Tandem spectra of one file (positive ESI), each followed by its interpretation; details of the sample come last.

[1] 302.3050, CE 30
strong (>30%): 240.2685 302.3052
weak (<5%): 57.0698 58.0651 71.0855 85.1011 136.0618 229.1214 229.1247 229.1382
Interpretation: Likely formula C18H39NO2 ([M+H]+, ion C18H40NO2+). Confidence 0.98.
Possible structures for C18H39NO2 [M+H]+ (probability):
- 2-[2-(tetradecylamino)ethoxy]ethanol, CCCCCCCCCCCCCCNCCOCCO (0.43)
- none of these (0.57)

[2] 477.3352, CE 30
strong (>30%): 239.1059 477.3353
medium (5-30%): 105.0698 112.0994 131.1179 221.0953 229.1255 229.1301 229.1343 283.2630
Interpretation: Likely formula C24H48N2O5S ([M+H]+, ion C24H49N2O5S+). Confidence 0.92.
Possible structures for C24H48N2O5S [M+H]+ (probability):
- CCCCCCCCCCCCCCCC(=O)OCCN1CCN(CCS(=O)(=O)O)CC1 (in silico) (0.23)
- none of these (0.77)

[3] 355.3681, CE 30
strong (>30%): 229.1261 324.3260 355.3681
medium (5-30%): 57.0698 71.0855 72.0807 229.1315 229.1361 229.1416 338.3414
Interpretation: Ion formula C22H47N2O+; adduct and structure open. Confidence 0.96.
Possible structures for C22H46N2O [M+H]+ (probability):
- N-[3-(methylamino)propyl]octadecanamide, CCCCCCCCCCCCCCCCCC(=O)NCCCNC (0.27)
- 3-(dimethylamino)-1-(methylamino)nonadecan-4-one, CCCCCCCCCCCCCCCC(=O)C(CCNC)N(C)C (0.06)
- N-(2-aminoethyl)icosanamide, CCCCCCCCCCCCCCCCCCCC(=O)NCCN (0.06)
- none of these (0.61)

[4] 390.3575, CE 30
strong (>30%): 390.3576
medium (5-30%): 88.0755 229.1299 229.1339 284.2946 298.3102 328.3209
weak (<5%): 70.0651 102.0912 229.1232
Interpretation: Ion formula C22H48NO4+; adduct and structure open. Confidence 1.00.

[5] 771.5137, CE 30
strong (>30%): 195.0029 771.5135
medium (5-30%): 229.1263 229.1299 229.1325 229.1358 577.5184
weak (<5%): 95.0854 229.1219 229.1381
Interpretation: Ion formula probably C40H77NaO10P+.

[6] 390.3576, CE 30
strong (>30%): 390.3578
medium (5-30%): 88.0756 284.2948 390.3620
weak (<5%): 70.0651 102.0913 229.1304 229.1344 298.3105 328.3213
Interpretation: Ion formula C22H48NO4+; adduct and structure open. Confidence 1.00.

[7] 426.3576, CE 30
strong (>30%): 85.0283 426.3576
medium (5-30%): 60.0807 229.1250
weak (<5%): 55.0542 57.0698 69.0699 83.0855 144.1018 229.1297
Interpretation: Ion formula C25H48NO4+; adduct and structure open. Class: Fatty Acyls. Confidence 1.00.

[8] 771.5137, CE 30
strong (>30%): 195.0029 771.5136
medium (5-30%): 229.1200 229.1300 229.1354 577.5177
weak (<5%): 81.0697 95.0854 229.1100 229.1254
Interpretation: Ion formula probably C40H77NaO10P+.

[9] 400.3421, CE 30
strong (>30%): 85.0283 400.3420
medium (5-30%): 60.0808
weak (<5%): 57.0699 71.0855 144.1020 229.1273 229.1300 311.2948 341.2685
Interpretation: Ion formula C23H46NO4+; adduct and structure open. Class: Fatty Acyls. Confidence 1.00.

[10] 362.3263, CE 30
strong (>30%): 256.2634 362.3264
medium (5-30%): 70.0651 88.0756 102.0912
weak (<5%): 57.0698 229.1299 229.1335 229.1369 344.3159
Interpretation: Ion formula C20H44NO4+; adduct and structure open. Confidence 0.98.

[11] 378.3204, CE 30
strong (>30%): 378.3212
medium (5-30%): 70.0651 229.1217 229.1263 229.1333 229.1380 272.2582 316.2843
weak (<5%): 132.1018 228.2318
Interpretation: Ion formula C20H44NO5+; adduct and structure open. Confidence 0.96.

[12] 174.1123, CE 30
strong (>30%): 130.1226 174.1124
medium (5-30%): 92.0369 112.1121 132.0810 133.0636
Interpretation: Ion formula C8H16NO3+; adduct and structure open. Possibly formed in the source. Confidence 0.99.

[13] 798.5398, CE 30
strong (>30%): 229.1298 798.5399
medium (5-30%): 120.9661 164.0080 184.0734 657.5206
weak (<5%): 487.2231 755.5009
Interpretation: Ion formula C45H78NNaO7P+; adduct and structure open. Another ion of the same compound would help confirm this. Confidence 0.97.

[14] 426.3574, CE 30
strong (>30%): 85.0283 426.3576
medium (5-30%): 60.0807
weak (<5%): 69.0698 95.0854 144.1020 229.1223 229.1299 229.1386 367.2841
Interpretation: Ion formula C25H48NO4+; adduct and structure open. Confidence 1.00.

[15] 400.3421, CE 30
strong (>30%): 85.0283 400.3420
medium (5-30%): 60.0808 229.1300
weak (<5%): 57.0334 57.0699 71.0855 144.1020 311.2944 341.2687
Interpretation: Ion formula C23H46NO4+; adduct and structure open. Confidence 1.00.

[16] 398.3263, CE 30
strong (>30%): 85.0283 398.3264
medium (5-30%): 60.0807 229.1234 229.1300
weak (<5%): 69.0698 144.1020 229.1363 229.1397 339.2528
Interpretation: CAR 16:1, C23H43NO4, [M+H]+; acylcarnitine by its class-specific fragments.

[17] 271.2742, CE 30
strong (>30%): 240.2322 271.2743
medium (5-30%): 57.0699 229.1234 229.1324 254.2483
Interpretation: Likely formula C16H34N2O ([M+H]+, ion C16H35N2O+). Confidence 0.92.
Possible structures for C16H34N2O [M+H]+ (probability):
- N-[3-(methylamino)propyl]dodecanamide, CCCCCCCCCCCC(=O)NCCCNC (0.12)
- N-(3-aminopropyl)-N-methyldodecanamide, CCCCCCCCCCCC(=O)N(C)CCCN (0.12)
- none of these (0.76)

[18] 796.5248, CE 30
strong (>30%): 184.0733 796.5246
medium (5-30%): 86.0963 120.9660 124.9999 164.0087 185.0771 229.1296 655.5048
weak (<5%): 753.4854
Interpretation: Ion formula C45H76NNaO7P+; adduct and structure open. Another ion of the same compound would help confirm this. Confidence 0.97.

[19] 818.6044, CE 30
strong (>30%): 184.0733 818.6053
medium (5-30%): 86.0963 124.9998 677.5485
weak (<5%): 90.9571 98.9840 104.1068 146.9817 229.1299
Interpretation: ether phosphatidylcholine; PC O-40:7; C48H84NO7P; [M+H]+.

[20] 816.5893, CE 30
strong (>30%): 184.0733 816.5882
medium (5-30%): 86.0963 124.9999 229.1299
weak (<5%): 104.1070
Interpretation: [M+H]+ of PC O-40:8, C48H82NO7P (rule-based lipid annotation).

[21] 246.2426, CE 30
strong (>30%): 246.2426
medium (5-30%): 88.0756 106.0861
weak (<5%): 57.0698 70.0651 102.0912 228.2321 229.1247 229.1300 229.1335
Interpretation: Ion formula C14H32NO2+; adduct and structure open. Confidence 1.00.

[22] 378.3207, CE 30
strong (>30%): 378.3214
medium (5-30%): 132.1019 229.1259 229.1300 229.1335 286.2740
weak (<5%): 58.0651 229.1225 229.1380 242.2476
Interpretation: Ion formula C20H44NO5+; adduct and structure open. Confidence 0.96.

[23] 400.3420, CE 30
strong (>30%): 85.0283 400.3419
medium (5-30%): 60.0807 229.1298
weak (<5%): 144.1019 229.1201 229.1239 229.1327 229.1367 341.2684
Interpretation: Ion formula C23H46NO4+; adduct and structure open. Confidence 1.00.

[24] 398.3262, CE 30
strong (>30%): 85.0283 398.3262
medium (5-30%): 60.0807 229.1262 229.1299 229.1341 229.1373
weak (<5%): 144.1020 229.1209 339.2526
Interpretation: CAR 16:1, C23H43NO4, [M+H]+; acylcarnitine by its class-specific fragments.

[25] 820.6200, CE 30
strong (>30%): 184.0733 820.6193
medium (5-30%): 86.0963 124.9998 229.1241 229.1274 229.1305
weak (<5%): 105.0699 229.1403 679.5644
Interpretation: [M+H]+ of PC O-40:6, C48H86NO7P (rule-based lipid annotation).

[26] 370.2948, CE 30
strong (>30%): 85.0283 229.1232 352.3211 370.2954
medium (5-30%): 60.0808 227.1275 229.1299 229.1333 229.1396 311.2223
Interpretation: Fragments are those of a acylcarnitine. Mass fits CAR 14:1, C21H39NO4, as [M+H]+.

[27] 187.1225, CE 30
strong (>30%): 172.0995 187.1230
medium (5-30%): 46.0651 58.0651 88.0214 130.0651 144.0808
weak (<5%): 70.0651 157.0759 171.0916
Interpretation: Ion formula C12H15N2+; adduct and structure open. Confidence 0.99.
Possible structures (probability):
- 2-(1H-indol-3-yl)-N,N-dimethylethenamine, CN(C)C=Cc1c[nH]c2ccccc12 as [M+H]+ (0.24)
- 2-(dimethylamino)-1-(1H-indol-3-yl)ethanol, CN(C)CC(O)c1c[nH]c2ccccc12 as [M+H-H2O]+ (0.04)
- 2-(1H-indol-2-yl)-N,N-dimethylethenamine, CN(C)C=Cc1cc2ccccc2[nH]1 as [M+H]+ (0.03)
- none of these (0.69)

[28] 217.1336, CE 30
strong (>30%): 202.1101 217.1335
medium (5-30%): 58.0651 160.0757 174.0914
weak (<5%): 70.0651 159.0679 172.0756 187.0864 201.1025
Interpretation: Ion formula C13H17N2O+; adduct and structure open. Confidence 0.99.

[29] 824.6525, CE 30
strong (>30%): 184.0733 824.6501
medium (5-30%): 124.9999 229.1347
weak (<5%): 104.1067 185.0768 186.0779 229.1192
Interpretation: ether phosphatidylcholine; PC O-40:4; C48H90NO7P; [M+H]+.

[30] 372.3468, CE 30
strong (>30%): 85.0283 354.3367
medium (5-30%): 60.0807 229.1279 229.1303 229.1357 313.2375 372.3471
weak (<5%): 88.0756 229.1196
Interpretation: Ion formula C22H46NO3+; adduct and structure open. Confidence 0.98.
